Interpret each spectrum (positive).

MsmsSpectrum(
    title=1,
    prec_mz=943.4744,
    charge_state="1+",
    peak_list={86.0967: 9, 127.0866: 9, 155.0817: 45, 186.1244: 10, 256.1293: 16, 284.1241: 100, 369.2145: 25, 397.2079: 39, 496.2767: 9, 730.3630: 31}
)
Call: No confident match or formula. Retention time: 129 s.

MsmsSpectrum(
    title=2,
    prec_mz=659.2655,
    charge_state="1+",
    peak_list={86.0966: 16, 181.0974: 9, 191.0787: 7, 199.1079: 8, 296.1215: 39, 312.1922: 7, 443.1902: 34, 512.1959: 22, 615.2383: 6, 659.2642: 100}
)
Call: Ion C28H40N6NaO11+, likely [M+Na]+ of C28H40N6O11; structure open. Likely class: Polypeptides. Confidence 0.92. Retention time: 130 s.
Assigned peaks: 659.2642 C28H40N6NaO11+ (precursor); 512.1959 C19H31N5NaO10+; 199.1079 C9H15N2O3+; 181.0974 C9H13N2O2+; 86.0966 C5H12N+

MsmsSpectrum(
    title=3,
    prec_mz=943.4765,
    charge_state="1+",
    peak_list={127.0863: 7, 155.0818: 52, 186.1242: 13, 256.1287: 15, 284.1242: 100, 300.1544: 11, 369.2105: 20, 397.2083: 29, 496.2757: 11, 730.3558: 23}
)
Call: Unassigned. Retention time: 130 s.

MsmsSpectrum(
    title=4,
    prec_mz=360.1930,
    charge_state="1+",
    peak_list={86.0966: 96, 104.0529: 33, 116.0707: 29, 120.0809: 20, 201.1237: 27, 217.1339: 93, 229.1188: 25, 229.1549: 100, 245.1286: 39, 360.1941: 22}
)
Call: Composition C19H26N3O4+; not identified further. Possibly formed in the source. Confidence 0.94. Retention time: 134 s.
Assigned peaks: 360.1941 C19H26N3O4+ (precursor); 245.1286 C14H17N2O2+; 229.1549 C11H21N2O3+; 229.1188 C10H17N2O4+; 217.1339 C13H17N2O+; 201.1237 C9H17N2O3+; 120.0809 C8H10N+; 116.0707 C5H10NO2+; 86.0966 C5H12N+

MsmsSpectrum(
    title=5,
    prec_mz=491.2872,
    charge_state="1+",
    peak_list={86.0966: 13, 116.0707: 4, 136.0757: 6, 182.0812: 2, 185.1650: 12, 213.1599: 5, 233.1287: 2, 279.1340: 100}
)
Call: Ion C25H39N4O6+, likely [M+H]+ of C25H38N4O6; structure open. Confidence 1.00. Retention time: 134 s.
Assigned peaks: 279.1340 C14H19N2O4+; 213.1599 C11H21N2O2+; 185.1650 C10H21N2O+; 136.0757 C8H10NO+; 86.0966 C5H12N+
Ranked candidates for C25H38N4O6 [M+H]+: CCC(C)C(NC(=O)C(N)C(C)C)C(=O)N1CCCC1C(=O)NC(Cc1ccc(O)cc1)C(=O)O (in silico) (0.05); CC(C)CC(N)C(=O)NC(C(=O)N1CCCC1C(=O)NC(Cc1ccc(O)cc1)C(=O)O)C(C)C (in silico) (0.03); CCC(C)C(N)C(=O)NC(C(=O)N1CCCC1C(=O)NC(Cc1ccc(O)cc1)C(=O)O)C(C)C (in silico) (0.03); CC(C)CC(NC(=O)C(N)C(C)C)C(=O)N1CCCC1C(=O)NC(Cc1ccc(O)cc1)C(=O)O (in silico) (0.03); something else (0.86)

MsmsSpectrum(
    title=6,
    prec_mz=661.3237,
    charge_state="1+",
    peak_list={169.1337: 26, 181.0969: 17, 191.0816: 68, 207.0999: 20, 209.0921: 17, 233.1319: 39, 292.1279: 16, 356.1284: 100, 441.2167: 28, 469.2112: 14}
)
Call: Unassigned. Retention time: 134 s.

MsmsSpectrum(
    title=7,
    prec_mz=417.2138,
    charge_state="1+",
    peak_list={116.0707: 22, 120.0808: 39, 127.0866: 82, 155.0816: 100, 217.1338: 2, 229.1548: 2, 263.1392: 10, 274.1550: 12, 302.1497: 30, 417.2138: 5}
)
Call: Ion C21H29N4O5+, likely [M+H]+ of C21H28N4O5; structure open. Likely class: Polypeptides. Confidence 0.99. Retention time: 136 s.
Assigned peaks: 417.2138 C21H29N4O5+ (precursor); 302.1497 C16H20N3O3+; 274.1550 C15H20N3O2+; 263.1392 C14H19N2O3+; 155.0816 C7H11N2O2+; 127.0866 C6H11N2O+; 120.0808 C8H10N+; 116.0707 C5H10NO2+
Ranked candidates for C21H28N4O5 [M+H]+: NCC(=O)N1CCCC1C(=O)NC(Cc1ccccc1)C(=O)N1CCCC1C(=O)O (in silico) (0.21); something else (0.79)

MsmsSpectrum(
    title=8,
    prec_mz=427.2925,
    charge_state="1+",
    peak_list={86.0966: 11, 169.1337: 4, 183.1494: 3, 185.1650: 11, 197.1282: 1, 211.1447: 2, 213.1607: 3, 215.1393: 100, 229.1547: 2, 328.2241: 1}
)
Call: Ion C21H39N4O5+, likely [M+H]+ of C21H38N4O5; structure open. Likely class: Polypeptides. Confidence 1.00. Retention time: 136 s.
Assigned peaks: 215.1393 C10H19N2O3+; 185.1650 C10H21N2O+; 169.1337 C9H17N2O+; 86.0966 C5H12N+
Ranked candidates for C21H38N4O5 [M+H]+: CC(C)CC(NC(=O)C(N)C(C)C)C(=O)N1CCCC1C(=O)NC(C(=O)O)C(C)C (0.30); CCC(C)C(NC(=O)C(N)C(C)C)C(=O)N1CCCC1C(=O)NC(C(=O)O)C(C)C (in silico) (0.06); CC(C)CC(N)C(=O)NC(C(=O)N1CCCC1C(=O)NC(C(=O)O)C(C)C)C(C)C (in silico) (0.03); CCC(C)C(N)C(=O)NC(C(=O)N1CCCC1C(=O)NC(C(=O)O)C(C)C)C(C)C (in silico) (0.03); something else (0.58)

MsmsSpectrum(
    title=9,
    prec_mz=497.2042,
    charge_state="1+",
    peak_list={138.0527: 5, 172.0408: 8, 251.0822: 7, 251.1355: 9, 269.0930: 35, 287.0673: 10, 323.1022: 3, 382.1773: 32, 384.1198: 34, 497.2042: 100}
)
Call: Ion C20H34N4NaO7S+, likely [M+Na]+ of C20H34N4O7S; structure open. Confidence 0.99. Retention time: 136 s.
Assigned peaks: 497.2042 C20H34N4NaO7S+ (precursor); 384.1198 C14H23N3NaO6S+; 382.1773 C16H29N3NaO4S+; 172.0408 C5H11NNaO2S+; 138.0527 C5H9NNaO2+
Ranked candidates for C20H34N4O7S [M+Na]+: CCC(C)C(NC(=O)C1CCCN1C(=O)C(CCSC)NC(=O)C(N)CC(=O)O)C(=O)O (in silico) (0.08); CSCCC(NC(=O)C(N)CC(=O)O)C(=O)N1CCCC1C(=O)NC(CC(C)C)C(=O)O (in silico) (0.06); something else (0.86)

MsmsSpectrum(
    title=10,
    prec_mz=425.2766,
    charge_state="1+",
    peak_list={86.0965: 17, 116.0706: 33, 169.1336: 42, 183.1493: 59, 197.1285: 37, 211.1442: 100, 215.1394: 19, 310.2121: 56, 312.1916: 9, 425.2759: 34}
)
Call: Ion C21H37N4O5+, likely [M+H]+ of C21H36N4O5; structure open. Confidence 1.00. Retention time: 137 s.
Assigned peaks: 425.2759 C21H37N4O5+ (precursor); 312.1916 C15H26N3O4+; 310.2121 C16H28N3O3+; 215.1394 C10H19N2O3+; 211.1442 C11H19N2O2+; 197.1285 C10H17N2O2+; 183.1493 C10H19N2O+; 169.1336 C9H17N2O+; 116.0706 C5H10NO2+; 86.0965 C5H12N+
Ranked candidates for C21H36N4O5 [M+H]+: CC(C)CC(N)C(=O)N1CCCC1C(=O)NC(C(=O)N1CCCC1C(=O)O)C(C)C (in silico) (0.14); CCC(C)C(N)C(=O)N1CCCC1C(=O)NC(C(=O)N1CCCC1C(=O)O)C(C)C (in silico) (0.04); something else (0.82)

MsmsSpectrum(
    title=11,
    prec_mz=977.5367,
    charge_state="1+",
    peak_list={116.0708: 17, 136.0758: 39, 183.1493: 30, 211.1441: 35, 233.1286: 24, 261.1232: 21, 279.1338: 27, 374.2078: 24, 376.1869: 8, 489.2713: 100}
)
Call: Composition C50H73N8O12+; not identified further. Likely class: Polypeptides. Confidence 0.95. Retention time: 138 s.
Assigned peaks: 279.1338 C14H19N2O4+; 261.1232 C14H17N2O3+; 233.1286 C13H17N2O2+; 211.1441 C11H19N2O2+; 183.1493 C10H19N2O+; 136.0758 C8H10NO+; 116.0708 C5H10NO2+

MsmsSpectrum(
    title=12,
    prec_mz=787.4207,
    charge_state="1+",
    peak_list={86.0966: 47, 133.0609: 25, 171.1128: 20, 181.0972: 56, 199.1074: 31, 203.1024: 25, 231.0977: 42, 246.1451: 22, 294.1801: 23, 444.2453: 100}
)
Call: Ion C34H59N8O13+, likely [M+H]+ of C34H58N8O13; structure open. Confidence 0.93. Retention time: 138 s.
Assigned peaks: 203.1024 C8H15N2O4+; 199.1074 C9H15N2O3+; 181.0972 C9H13N2O2+; 171.1128 C8H15N2O2+; 133.0609 C4H9N2O3+; 86.0966 C5H12N+

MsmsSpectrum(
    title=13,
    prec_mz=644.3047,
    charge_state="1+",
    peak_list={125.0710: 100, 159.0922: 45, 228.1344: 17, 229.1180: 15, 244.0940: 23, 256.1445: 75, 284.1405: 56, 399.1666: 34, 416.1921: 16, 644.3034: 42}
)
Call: Ion C30H42N7O9+, likely [M+H]+ of C30H41N7O9; structure open. Likely class: Polypeptides. Confidence 0.99. Retention time: 141 s.
Assigned peaks: 644.3034 C30H42N7O9+ (precursor); 284.1405 C16H18N3O2+; 256.1445 C15H18N3O+; 229.1180 C10H17N2O4+; 228.1344 C10H18N3O3+; 159.0922 C10H11N2+; 125.0710 C6H9N2O+
Ranked candidates for C30H41N7O9 [M+H]+: CC(C)C(NC(=O)C(CCC(N)=O)NC(=O)C(CC(=O)O)NC(=O)C(Cc1c[nH]c2ccccc12)NC(=O)C1CCCN1)C(=O)O (in silico) (0.20); something else (0.80)

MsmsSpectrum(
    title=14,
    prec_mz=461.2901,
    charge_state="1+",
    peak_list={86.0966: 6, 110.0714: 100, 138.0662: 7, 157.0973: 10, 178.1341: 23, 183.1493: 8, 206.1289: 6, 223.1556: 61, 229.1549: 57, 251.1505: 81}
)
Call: Not annotated. Retention time: 142 s.

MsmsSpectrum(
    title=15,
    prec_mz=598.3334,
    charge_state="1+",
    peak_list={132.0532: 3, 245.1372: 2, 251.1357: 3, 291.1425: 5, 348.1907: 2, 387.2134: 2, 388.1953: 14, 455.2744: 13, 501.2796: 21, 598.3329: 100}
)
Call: Ion C28H45N7NaO6+, likely [M+Na]+ of C28H45N7O6; structure open. Likely class: Polypeptides. Confidence 1.00. Retention time: 142 s.
Assigned peaks: 598.3329 C28H45N7NaO6+ (precursor); 132.0532 C5H7N3Na+
Ranked candidates for C28H45N7O6 [M+Na]+: CC(C)CC(NC(=O)C1CCCN1C(=O)C(CC(C)C)NC(=O)C(N)Cc1cnc[nH]1)C(=O)N1CCCC1C(=O)O (0.30); CCC(C)C(NC(=O)C1CCCN1C(=O)C(NC(=O)C(N)Cc1cnc[nH]1)C(C)CC)C(=O)N1CCCC1C(=O)O (in silico) (0.04); something else (0.66)

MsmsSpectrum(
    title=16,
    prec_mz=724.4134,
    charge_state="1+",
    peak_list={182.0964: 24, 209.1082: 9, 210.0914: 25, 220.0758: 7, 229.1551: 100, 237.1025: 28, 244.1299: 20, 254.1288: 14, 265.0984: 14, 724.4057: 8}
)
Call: No confident match or formula. Retention time: 146 s.

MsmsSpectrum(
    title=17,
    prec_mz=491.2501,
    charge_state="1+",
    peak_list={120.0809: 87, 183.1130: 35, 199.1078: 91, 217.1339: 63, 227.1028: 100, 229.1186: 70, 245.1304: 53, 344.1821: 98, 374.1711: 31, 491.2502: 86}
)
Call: Ion C24H35N4O7+, likely [M+H]+ of C24H34N4O7; structure open. Likely class: Polypeptides. Confidence 1.00. Retention time: 146 s.
Assigned peaks: 491.2502 C24H35N4O7+ (precursor); 374.1711 C19H24N3O5+; 344.1821 C15H26N3O6+; 245.1304 C14H17N2O2+; 229.1186 C10H17N2O4+; 227.1028 C10H15N2O4+; 217.1339 C13H17N2O+; 199.1078 C9H15N2O3+; 183.1130 C9H15N2O2+; 120.0809 C8H10N+
Ranked candidates for C24H34N4O7 [M+H]+: CC(C)C(NC(=O)C(CCC(=O)O)NC(=O)C1CCCN1C(=O)C(N)Cc1ccccc1)C(=O)O (in silico) (0.23); something else (0.77)

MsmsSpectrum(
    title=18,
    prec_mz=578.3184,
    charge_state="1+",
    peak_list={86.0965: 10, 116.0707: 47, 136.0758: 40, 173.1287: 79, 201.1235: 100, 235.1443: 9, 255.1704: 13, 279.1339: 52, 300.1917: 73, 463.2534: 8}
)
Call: Ion C28H44N5O8+, likely [M+H]+ of C28H43N5O8; structure open. Likely class: Carboxylic acids and derivatives. Confidence 0.92. Retention time: 146 s.
Assigned peaks: 463.2534 C23H35N4O6+; 300.1917 C14H26N3O4+; 279.1339 C14H19N2O4+; 255.1704 C13H23N2O3+; 235.1443 C13H19N2O2+; 201.1235 C9H17N2O3+; 173.1287 C8H17N2O2+; 136.0758 C8H10NO+; 116.0707 C5H10NO2+; 86.0965 C5H12N+
Ranked candidates for C28H43N5O8 [M+H]+: CC(C)CC(NC(=O)C(N)CO)C(=O)NC(C(=O)NC(Cc1ccc(O)cc1)C(=O)N1CCCC1C(=O)O)C(C)C (in silico) (0.10); something else (0.90)

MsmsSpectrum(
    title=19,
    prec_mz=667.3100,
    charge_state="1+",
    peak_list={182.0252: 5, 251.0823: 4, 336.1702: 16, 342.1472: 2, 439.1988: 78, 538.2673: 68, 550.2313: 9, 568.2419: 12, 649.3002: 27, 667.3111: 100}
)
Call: Ion C28H48N6NaO9S+, likely [M+Na]+ of C28H48N6O9S; structure open. Confidence 0.98. Retention time: 149 s.
Assigned peaks: 667.3111 C28H48N6NaO9S+ (precursor); 649.3002 C28H46N6NaO8S+ (H2O lost); 538.2673 C23H41N5NaO6S+; 182.0252 C6H9NNaO2S+

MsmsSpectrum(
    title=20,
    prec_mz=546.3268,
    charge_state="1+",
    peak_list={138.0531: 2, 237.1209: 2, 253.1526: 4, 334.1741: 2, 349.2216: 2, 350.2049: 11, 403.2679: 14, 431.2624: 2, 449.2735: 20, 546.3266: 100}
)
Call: Ion C26H45N5NaO6+, likely [M+Na]+ of C26H45N5O6; structure open. Likely class: Polypeptides. Confidence 1.00. Retention time: 150 s.
Assigned peaks: 546.3266 C26H45N5NaO6+ (precursor); 431.2624 C21H36N4NaO4+; 403.2679 C20H36N4NaO3+; 138.0531 C5H9NNaO2+
Ranked candidates for C26H45N5O6 [M+Na]+: CCC(C)C(N)C(=O)NC(C(=O)N1CCCC1C(=O)NC(C(=O)N1CCCC1C(=O)O)C(C)C)C(C)C (in silico) (0.13); CC(C)CC(NC(=O)C(N)C(C)C)C(=O)N1CCCC1C(=O)NC(C(=O)N1CCCC1C(=O)O)C(C)C (0.09); CC(C)CC(N)C(=O)NC(C(=O)N1CCCC1C(=O)NC(C(=O)N1CCCC1C(=O)O)C(C)C)C(C)C (in silico) (0.05); something else (0.73)

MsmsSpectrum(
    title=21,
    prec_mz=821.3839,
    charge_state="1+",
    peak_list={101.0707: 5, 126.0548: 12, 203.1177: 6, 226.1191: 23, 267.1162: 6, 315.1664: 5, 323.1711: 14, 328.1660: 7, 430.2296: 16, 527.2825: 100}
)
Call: No confident match or formula. Retention time: 150 s.

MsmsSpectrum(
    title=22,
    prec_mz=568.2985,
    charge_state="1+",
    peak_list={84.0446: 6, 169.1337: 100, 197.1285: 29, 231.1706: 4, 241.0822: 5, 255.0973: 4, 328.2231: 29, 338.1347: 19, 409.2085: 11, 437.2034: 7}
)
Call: Ion C26H42N5O9+, likely [M+H]+ of C26H41N5O9; structure open. Likely class: Polypeptides. Confidence 0.98. Retention time: 151 s.
Assigned peaks: 437.2034 C20H29N4O7+; 409.2085 C19H29N4O6+; 338.1347 C15H20N3O6+; 328.2231 C16H30N3O4+; 241.0822 C10H13N2O5+; 197.1285 C10H17N2O2+; 169.1337 C9H17N2O+; 84.0446 C4H6NO+
Ranked candidates for C26H41N5O9 [M+H]+: CC(C)CC(NC(=O)C(NC(=O)C1CCCN1C(=O)C(CCC(=O)O)NC(=O)C1CCC(=O)N1)C(C)C)C(=O)O (in silico) (0.08); CCC(C)C(NC(=O)C(NC(=O)C1CCCN1C(=O)C(CCC(=O)O)NC(=O)C1CCC(=O)N1)C(C)C)C(=O)O (in silico) (0.03); something else (0.89)

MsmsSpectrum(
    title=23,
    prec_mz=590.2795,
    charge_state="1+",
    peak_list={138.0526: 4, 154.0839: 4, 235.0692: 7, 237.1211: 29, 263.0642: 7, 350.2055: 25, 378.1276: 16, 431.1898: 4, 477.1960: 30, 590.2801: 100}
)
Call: Ion C26H41N5NaO9+, likely [M+Na]+ of C26H41N5O9; structure open. Likely class: Polypeptides. Confidence 1.00. Retention time: 151 s.
Assigned peaks: 590.2801 C26H41N5NaO9+ (precursor); 431.1898 C19H28N4NaO6+; 235.0692 C9H12N2NaO4+; 154.0839 C6H13NNaO2+; 138.0526 C5H9NNaO2+

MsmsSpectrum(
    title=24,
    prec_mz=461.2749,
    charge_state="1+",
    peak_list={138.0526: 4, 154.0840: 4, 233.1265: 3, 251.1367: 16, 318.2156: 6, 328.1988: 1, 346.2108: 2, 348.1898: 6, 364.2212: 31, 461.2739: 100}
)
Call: Ion C22H38N4NaO5+, likely [M+Na]+ of C22H38N4O5; structure open. Likely class: Polypeptides. Confidence 1.00. Retention time: 152 s.
Assigned peaks: 461.2739 C22H38N4NaO5+ (precursor); 348.1898 C16H27N3NaO4+; 318.2156 C16H29N3NaO2+; 233.1265 C11H18N2NaO2+; 154.0840 C6H13NNaO2+; 138.0526 C5H9NNaO2+
Ranked candidates for C22H38N4O5 [M+Na]+: CC(C)CC(N)C(=O)N1CCCC1C(=O)NC(CC(C)C)C(=O)N1CCCC1C(=O)O (in silico) (0.07); CCC(C)C(NC(=O)C1CCCN1C(=O)C(N)CC(C)C)C(=O)N1CCCC1C(=O)O (in silico) (0.05); CCC(C)C(N)C(=O)N1CCCC1C(=O)NC(CC(C)C)C(=O)N1CCCC1C(=O)O (in silico) (0.03); something else (0.85)

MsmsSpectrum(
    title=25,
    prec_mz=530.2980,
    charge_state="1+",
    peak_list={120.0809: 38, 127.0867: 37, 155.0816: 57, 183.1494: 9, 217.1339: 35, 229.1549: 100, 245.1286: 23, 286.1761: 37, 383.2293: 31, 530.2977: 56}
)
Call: Ion C27H40N5O6+, likely [M+H]+ of C27H39N5O6; structure open. Likely class: Polypeptides. Confidence 0.99. Retention time: 154 s.
Assigned peaks: 530.2977 C27H40N5O6+ (precursor); 383.2293 C18H31N4O5+; 286.1761 C13H24N3O4+; 245.1286 C14H17N2O2+; 229.1549 C11H21N2O3+; 217.1339 C13H17N2O+; 183.1494 C10H19N2O+; 155.0816 C7H11N2O2+; 127.0867 C6H11N2O+; 120.0809 C8H10N+
Ranked candidates for C27H39N5O6 [M+H]+: CCC(C)C(NC(=O)C1CCCN1C(=O)CNC(=O)C1CCCN1C(=O)C(N)Cc1ccccc1)C(=O)O (0.30); CC(C)CC(NC(=O)C1CCCN1C(=O)CNC(=O)C1CCCN1C(=O)C(N)Cc1ccccc1)C(=O)O (in silico) (0.07); something else (0.63)

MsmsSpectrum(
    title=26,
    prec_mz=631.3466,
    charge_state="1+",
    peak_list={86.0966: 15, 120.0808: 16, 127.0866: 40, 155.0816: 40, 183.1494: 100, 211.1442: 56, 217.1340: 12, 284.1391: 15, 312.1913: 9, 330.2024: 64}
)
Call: Ion C31H47N6O8+, likely [M+H]+ of C31H46N6O8; structure open. Likely class: Polypeptides. Confidence 0.97. Retention time: 156 s.
Assigned peaks: 330.2024 C15H28N3O5+; 312.1913 C15H26N3O4+; 284.1391 C16H18N3O2+; 217.1340 C13H17N2O+; 211.1442 C11H19N2O2+; 183.1494 C10H19N2O+; 155.0816 C7H11N2O2+; 127.0866 C6H11N2O+; 120.0808 C8H10N+; 86.0966 C5H12N+

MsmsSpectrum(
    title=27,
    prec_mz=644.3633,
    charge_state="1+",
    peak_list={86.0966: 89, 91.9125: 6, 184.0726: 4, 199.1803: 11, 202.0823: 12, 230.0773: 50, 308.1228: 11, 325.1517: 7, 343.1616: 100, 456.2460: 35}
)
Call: Ion C28H50N7O10+, likely [M+H]+ of C28H49N7O10; structure open. Confidence 0.97. Retention time: 157 s.
Assigned peaks: 456.2460 C20H34N5O7+; 202.0823 C7H12N3O4+; 199.1803 C11H23N2O+; 86.0966 C5H12N+

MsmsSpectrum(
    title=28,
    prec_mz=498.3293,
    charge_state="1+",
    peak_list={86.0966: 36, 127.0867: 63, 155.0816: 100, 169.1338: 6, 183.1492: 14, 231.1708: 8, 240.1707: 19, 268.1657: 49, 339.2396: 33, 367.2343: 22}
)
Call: Ion C24H44N5O6+, likely [M+H]+ of C24H43N5O6; structure open. Likely class: Polypeptides. Confidence 0.97. Retention time: 158 s.
Assigned peaks: 367.2343 C18H31N4O4+; 339.2396 C17H31N4O3+; 268.1657 C13H22N3O3+; 240.1707 C12H22N3O2+; 231.1708 C11H23N2O3+; 183.1492 C10H19N2O+; 169.1338 C9H17N2O+; 155.0816 C7H11N2O2+; 127.0867 C6H11N2O+; 86.0966 C5H12N+

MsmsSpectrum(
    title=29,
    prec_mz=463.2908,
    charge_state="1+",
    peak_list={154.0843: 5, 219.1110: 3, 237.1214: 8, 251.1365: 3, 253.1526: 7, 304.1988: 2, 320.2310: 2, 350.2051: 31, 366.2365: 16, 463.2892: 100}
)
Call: Ion C22H40N4NaO5+, likely [M+Na]+ of C22H40N4O5; structure open. Confidence 0.98. Retention time: 160 s.
Assigned peaks: 463.2892 C22H40N4NaO5+ (precursor); 366.2365 C17H33N3NaO4+ (C5H7NO lost); 350.2051 C16H29N3NaO4+; 320.2310 C16H31N3NaO2+; 304.1988 C15H27N3NaO2+; 237.1214 C10H18N2NaO3+; 219.1110 C10H16N2NaO2+; 154.0843 C6H13NNaO2+

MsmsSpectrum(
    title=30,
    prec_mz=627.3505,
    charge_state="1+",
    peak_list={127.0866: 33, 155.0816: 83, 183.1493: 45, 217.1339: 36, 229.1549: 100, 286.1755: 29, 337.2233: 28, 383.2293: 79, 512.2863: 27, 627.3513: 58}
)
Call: Ion C32H47N6O7+, likely [M+H]+ of C32H46N6O7; structure open. Likely class: Polypeptides. Confidence 0.98. Retention time: 161 s.
Assigned peaks: 627.3513 C32H47N6O7+ (precursor); 512.2863 C27H38N5O5+; 383.2293 C18H31N4O5+; 286.1755 C13H24N3O4+; 229.1549 C11H21N2O3+; 217.1339 C13H17N2O+; 183.1493 C10H19N2O+; 155.0816 C7H11N2O2+; 127.0866 C6H11N2O+
Ranked candidates for C32H46N6O7 [M+H]+: Isoleucine, L-prolyl-phenylalanyl-prolylglycyl-prolyl-, CCC(C)C(NC(=O)C1CCCN1C(=O)CNC(=O)C1CCCN1C(=O)C(Cc1ccccc1)NC(=O)C1CCCN1)C(=O)O (0.14); CC(C)CC(NC(=O)C1CCCN1C(=O)CNC(=O)C1CCCN1C(=O)C(N)Cc1ccccc1)C(=O)N1CCCC1C(=O)O (in silico) (0.05); CCC(C)C(NC(=O)C1CCCN1C(=O)CNC(=O)C1CCCN1C(=O)C(N)Cc1ccccc1)C(=O)N1CCCC1C(=O)O (in silico) (0.03); something else (0.78)

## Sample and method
Organisms in the study include: Pseudomonas, Bacillus
MS platform: Q Exactive
Run details: time: 48 hours
Data set: Pseud Bac timecourse
